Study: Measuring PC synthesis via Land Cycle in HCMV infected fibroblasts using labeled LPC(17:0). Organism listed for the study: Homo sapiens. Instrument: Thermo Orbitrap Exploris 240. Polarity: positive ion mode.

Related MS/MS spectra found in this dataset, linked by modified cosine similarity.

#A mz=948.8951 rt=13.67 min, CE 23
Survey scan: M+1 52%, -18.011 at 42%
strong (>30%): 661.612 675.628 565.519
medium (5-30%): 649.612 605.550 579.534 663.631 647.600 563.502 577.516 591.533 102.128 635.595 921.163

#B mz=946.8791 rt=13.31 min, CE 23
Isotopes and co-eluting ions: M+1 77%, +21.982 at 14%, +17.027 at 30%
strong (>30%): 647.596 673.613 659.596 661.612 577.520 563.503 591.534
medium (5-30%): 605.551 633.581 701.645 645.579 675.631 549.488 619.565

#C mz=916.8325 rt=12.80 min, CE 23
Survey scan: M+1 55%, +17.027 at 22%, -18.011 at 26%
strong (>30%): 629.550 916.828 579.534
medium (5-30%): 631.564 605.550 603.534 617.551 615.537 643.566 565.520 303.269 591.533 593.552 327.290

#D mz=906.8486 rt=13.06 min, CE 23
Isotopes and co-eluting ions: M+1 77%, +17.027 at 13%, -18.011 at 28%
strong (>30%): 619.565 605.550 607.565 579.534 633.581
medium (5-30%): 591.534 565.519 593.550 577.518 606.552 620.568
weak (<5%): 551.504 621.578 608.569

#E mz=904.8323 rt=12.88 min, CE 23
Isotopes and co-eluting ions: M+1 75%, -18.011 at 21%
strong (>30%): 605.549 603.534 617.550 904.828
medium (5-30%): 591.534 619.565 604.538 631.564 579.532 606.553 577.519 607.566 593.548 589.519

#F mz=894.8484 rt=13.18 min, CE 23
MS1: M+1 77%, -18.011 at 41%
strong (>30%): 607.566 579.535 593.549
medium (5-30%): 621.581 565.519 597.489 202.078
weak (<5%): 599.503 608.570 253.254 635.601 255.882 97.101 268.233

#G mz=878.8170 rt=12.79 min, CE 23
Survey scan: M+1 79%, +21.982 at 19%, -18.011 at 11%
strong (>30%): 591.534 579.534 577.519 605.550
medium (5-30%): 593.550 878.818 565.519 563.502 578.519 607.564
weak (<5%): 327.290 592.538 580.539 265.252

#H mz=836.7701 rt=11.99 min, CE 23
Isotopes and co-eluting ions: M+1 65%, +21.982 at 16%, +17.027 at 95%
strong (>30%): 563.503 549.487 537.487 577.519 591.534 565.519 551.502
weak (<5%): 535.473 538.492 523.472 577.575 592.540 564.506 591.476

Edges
G vs H: delta m/z 42.047, +C3H6
B vs H: delta m/z 110.109, +C8H14
A vs H: delta m/z 112.125, +C8H16
E vs G: delta m/z 26.015, +C2H2
D vs G: delta m/z 28.032, +C2H4
F vs G: delta m/z 16.031, +CH4
C vs G: delta m/z 38.015, +C3H2

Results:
H: Fragment formulas: 563.503 C36H67O4+, 549.487 C35H65O4+. triacylglycerol; TG 49:1; C52H98O6; [M+NH4]+.
G: Lipid: TG 52:1 (C55H104O6, [M+NH4]+). Only the total of carbons and double bonds is known.
B: Level 3: TG 57:2 | C60H112O6 | [M+NH4]+. Sum composition; the individual chains are not resolved.
A: triacylglycerol; TG 57:1; C60H114O6; [M+NH4]+.
E: Fragments: 631.564 C41H75O4+, 619.565 C40H75O4+, 617.550 C40H73O4+, 605.549 C39H73O4+, 603.534 C39H71O4+, 591.534 C38H71O4+. [M+NH4]+ of TG 54:2, C57H106O6 (rule-based lipid annotation).
D: Lipid: TG 54:1 (C57H108O6, [M+NH4]+). Only the total of carbons and double bonds is known.
F: [M+NH4]+ of TG 53:0, C56H108O6 (rule-based lipid annotation). Sum composition; the individual chains are not resolved.
C: Assigned ions: 629.550 C41H73O4+, 579.534 C37H71O4+. Level 3: TG 55:3 | C58H106O6 | [M+NH4]+. Sum composition; the individual chains are not resolved.
